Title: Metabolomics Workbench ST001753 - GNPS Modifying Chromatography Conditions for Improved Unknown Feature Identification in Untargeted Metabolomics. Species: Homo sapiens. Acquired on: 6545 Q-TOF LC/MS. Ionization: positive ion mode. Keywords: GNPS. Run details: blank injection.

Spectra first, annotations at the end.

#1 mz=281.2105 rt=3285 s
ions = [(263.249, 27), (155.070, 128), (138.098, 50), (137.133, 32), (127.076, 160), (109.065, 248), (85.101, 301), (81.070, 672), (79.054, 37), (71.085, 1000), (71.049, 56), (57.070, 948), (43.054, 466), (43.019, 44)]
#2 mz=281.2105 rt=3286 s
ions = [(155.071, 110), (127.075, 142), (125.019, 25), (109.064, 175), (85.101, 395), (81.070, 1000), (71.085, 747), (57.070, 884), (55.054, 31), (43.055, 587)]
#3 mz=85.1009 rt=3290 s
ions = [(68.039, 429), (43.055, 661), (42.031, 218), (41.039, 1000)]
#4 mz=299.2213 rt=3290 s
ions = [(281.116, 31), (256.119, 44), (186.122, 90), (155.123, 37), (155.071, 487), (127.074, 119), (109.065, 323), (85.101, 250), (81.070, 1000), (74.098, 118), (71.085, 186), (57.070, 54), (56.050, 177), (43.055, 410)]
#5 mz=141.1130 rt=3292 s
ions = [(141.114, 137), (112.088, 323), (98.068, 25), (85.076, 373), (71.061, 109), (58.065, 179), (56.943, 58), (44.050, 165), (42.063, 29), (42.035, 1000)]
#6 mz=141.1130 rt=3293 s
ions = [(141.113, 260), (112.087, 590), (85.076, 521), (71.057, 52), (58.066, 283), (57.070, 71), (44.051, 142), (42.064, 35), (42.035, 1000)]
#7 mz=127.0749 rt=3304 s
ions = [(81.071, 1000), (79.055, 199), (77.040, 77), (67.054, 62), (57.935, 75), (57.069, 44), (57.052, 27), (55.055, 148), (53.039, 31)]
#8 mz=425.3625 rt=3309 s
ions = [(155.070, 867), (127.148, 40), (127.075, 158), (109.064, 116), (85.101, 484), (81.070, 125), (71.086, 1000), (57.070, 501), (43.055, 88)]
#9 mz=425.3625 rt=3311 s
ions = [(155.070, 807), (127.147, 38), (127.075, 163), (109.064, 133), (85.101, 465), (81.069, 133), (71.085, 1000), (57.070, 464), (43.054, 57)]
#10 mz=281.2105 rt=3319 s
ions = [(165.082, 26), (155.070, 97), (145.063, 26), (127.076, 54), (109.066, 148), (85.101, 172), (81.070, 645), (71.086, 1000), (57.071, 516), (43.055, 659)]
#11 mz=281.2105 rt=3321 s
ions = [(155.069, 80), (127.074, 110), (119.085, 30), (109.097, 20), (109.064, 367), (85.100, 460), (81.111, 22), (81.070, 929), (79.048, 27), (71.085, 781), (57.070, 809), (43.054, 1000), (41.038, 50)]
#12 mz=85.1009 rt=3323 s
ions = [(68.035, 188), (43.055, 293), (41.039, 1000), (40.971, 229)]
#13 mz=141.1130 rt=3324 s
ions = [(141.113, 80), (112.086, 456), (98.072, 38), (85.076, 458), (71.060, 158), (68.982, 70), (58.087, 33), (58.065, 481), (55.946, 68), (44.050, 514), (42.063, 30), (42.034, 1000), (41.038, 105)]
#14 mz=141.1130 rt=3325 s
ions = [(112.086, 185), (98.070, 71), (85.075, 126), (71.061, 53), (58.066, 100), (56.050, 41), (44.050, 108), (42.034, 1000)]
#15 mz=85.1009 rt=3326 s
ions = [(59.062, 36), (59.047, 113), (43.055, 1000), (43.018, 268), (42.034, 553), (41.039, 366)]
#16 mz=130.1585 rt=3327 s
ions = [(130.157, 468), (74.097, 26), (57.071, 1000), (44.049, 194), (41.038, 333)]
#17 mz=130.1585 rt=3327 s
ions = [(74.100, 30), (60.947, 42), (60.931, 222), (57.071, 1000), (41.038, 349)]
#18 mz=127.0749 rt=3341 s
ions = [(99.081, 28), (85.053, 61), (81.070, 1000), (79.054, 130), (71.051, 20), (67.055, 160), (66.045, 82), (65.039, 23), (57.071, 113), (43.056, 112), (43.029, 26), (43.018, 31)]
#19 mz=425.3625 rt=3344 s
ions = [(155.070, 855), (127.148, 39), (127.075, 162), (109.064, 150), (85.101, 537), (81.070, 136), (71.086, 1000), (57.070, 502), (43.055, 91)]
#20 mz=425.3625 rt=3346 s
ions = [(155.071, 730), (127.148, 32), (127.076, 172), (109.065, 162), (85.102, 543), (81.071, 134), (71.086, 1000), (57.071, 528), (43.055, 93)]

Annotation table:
1 (281.2105): The ion is C17H29O3+. Confidence 0.99.
Peak assignments: 43.019 = C2H3O+ | 43.054 = C3H7+ | 57.070 = C4H9+ | 71.049 = C4H7O+ | 71.085 = C5H11+ | 81.070 = C6H9+ | 85.101 = C6H13+ (loss of C11H16O3) | 109.065 = C7H9O+ (loss of C10H20O2) | 127.076 = C7H11O2+ (loss of C10H18O) | 155.070 = C8H11O3+ (loss of C9H18)
2 (281.2105): The ion is C17H29O3+.
Peak assignments: 43.055 = C3H7+ | 57.070 = C4H9+ | 71.085 = C5H11+ | 81.070 = C6H9+ | 85.101 = C6H13+ (loss of C11H16O3) | 127.075 = C7H11O2+ (loss of C10H18O) | 155.071 = C8H11O3+ (loss of C9H18)
3 (85.1009): The ion is C6H13+. Possibly formed in the source. Confidence 0.92.
Peak assignments: 41.039 = C3H5+ (loss of C3H8) | 43.055 = C3H7+ (loss of C3H6)
4 (299.2213): Ion C17H31O4+, likely [M+H]+ of C17H30O4; structure open.
Possible structures for C17H30O4 [M+H]+ (probability): 0.07 2-(7-methyloctoxycarbonyl)cyclohexane-1-carboxylic acid, CC(C)CCCCCCOC(=O)C1CCCCC1C(=O)O (in silico) | 0.05 Mono-isononyl-cyclohexane-1,2-dicarboxylate, CCCCC(C)CCCOC(=O)C1CCCCC1C(=O)O | 0.88 none of these
Peak assignments: 43.055 = C3H7+ | 57.070 = C4H9+ | 71.085 = C5H11+ | 81.070 = C6H9+ | 85.101 = C6H13+ | 109.065 = C7H9O+ (loss of C10H22O3) | 155.071 = C8H11O3+ (loss of C9H20O)
5 (141.1130): C6H12N4, seen as [M+H]+. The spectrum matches Methenamine, N12CN3CN(C1)CN(C3)C2 (MSI level 2). Stereochemistry is not determined.
Peak assignments: 42.035 = C2H4N+ (loss of C4H9N3) | 44.050 = C2H6N+ (loss of C4H7N3) | 58.065 = C3H8N+ (loss of C3H5N3) | 71.061 = C3H7N2+ (loss of C3H6N2) | 85.076 = C4H9N2+ (loss of C2H4N2) | 112.088 = C5H10N3+ (loss of CH3N) | 141.114 = precursor
6 (141.1130): [M+H]+, C6H12N4, C1N2CN3CN1CN(C2)C3, Methenamine [level 2]. Class: Organoheterocyclic compounds / Triazinanes.
Peak assignments: 42.035 = C2H4N+ (loss of C4H9N3) | 58.066 = C3H8N+ (loss of C3H5N3) | 85.076 = C4H9N2+ (loss of C2H4N2) | 112.087 = C5H10N3+ (loss of CH3N) | 141.113 = precursor
7 (127.0749): The ion is C7H11O2+. Confidence 1.00.
Peak assignments: 55.055 = C4H7+ (loss of C3H4O2) | 57.069 = C4H9+ (loss of C3H2O2) | 67.054 = C5H7+ (loss of C2H4O2) | 79.055 = C6H7+ (loss of CH4O2) | 81.071 = C6H9+ (loss of CH2O2)
8 (425.3625): Level 2: DINCH | C26H48O4 | [M+H]+ | CC(C)CCCCCCOC(=O)C1CCCCC1C(=O)OCCCCCCC(C)C.
Peak assignments: 57.070 = C4H9+ | 71.086 = C5H11+ | 81.070 = C6H9+ | 85.101 = C6H13+ | 109.064 = C7H9O+ | 127.075 = C7H11O2+ | 127.148 = C9H19+ | 155.070 = C8H11O3+
9 (425.3625): [M+H]+ of DINCH (C26H48O4); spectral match. CC(C)CCCCCCOC(=O)C1CCCCC1C(=O)OCCCCCCC(C)C No standard was run, so an isomer is possible.
Peak assignments: 57.070 = C4H9+ | 71.085 = C5H11+ | 81.069 = C6H9+ | 85.101 = C6H13+ | 109.064 = C7H9O+ | 127.075 = C7H11O2+ | 127.147 = C9H19+ | 155.070 = C8H11O3+
10 (281.2105): The ion is C17H29O3+. Confidence 0.99.
Peak assignments: 43.055 = C3H7+ | 57.071 = C4H9+ | 71.086 = C5H11+ | 81.070 = C6H9+ | 85.101 = C6H13+ (loss of C11H16O3) | 109.066 = C7H9O+ (loss of C10H20O2) | 127.076 = C7H11O2+ (loss of C10H18O) | 155.070 = C8H11O3+ (loss of C9H18)
11 (281.2105): The ion is C17H29O3+.
Peak assignments: 41.038 = C3H5+ | 43.054 = C3H7+ | 57.070 = C4H9+ | 71.085 = C5H11+ | 81.070 = C6H9+ | 109.064 = C7H9O+ (loss of C10H20O2) | 127.074 = C7H11O2+ (loss of C10H18O)
12 (85.1009): The ion is C6H13+.
Possible structures for C6H12 [M+H]+ (probability): 0.15 4-Methyl-1-pentene, C=CCC(C)C | 0.85 none of these
Peak assignments: 41.039 = C3H5+ (loss of C3H8) | 43.055 = C3H7+ (loss of C3H6)
13 (141.1130): C6H12N4, seen as [M+H]+. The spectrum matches Methenamine, C1N2CN3CN1CN(C2)C3 (MSI level 2). Belongs to Triazinanes.
Peak assignments: 42.034 = C2H4N+ (loss of C4H9N3) | 44.050 = C2H6N+ (loss of C4H7N3) | 58.065 = C3H8N+ (loss of C3H5N3) | 71.060 = C3H7N2+ (loss of C3H6N2) | 85.076 = C4H9N2+ (loss of C2H4N2) | 98.072 = C4H8N3+ (loss of C2H5N) | 141.113 = precursor
14 (141.1130): Putatively Methenamine (C6H12N4, [M+H]+): C1N2CN3CN1CN(C2)C3.
Peak assignments: 42.034 = C2H4N+ (loss of C4H9N3) | 44.050 = C2H6N+ (loss of C4H7N3) | 58.066 = C3H8N+ (loss of C3H5N3) | 71.061 = C3H7N2+ (loss of C3H6N2) | 85.075 = C4H9N2+ (loss of C2H4N2) | 112.086 = C5H10N3+ (loss of CH3N)
15 (85.1009): The ion is C6H13+. This ion alone may not settle the call.
Peak assignments: 41.039 = C3H5+ (loss of C3H8) | 43.055 = C3H7+ (loss of C3H6)
16 (130.1585): The ion is C8H20N+. Class: Organonitrogen compounds. Confidence 1.00.
Peak assignments: 41.038 = C3H5+ (loss of C5H15N) | 44.049 = C2H6N+ (loss of C6H14) | 57.071 = C4H9+ (loss of C4H11N)
17 (130.1585): The ion is C8H20N+. Class: Organonitrogen compounds.
Peak assignments: 41.038 = C3H5+ (loss of C5H15N) | 57.071 = C4H9+ (loss of C4H11N)
18 (127.0749): The ion is C7H11O2+. Confidence 1.00.
Peak assignments: 57.071 = C4H9+ (loss of C3H2O2) | 67.055 = C5H7+ (loss of C2H4O2) | 79.054 = C6H7+ (loss of CH4O2) | 81.070 = C6H9+ (loss of CH2O2)
19 (425.3625): Level 2: DINCH | C26H48O4 | [M+H]+ | CC(C)CCCCCCOC(=O)C1CCCCC1C(=O)OCCCCCCC(C)C Stereochemistry is not determined.
Peak assignments: 57.070 = C4H9+ | 71.086 = C5H11+ | 81.070 = C6H9+ | 85.101 = C6H13+ | 109.064 = C7H9O+ | 127.075 = C7H11O2+ | 127.148 = C9H19+ | 155.070 = C8H11O3+
20 (425.3625): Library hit: DINCH; C26H48O4; [M+H]+; C1CCCC(C(=O)OCCCCCCC(C)C)C1C(=O)OCCCCCCC(C)C. Regioisomers cannot be ruled out by MS2.
Peak assignments: 57.071 = C4H9+ | 71.086 = C5H11+ | 81.071 = C6H9+ | 85.102 = C6H13+ | 109.065 = C7H9O+ | 127.076 = C7H11O2+ | 127.148 = C9H19+ | 155.071 = C8H11O3+
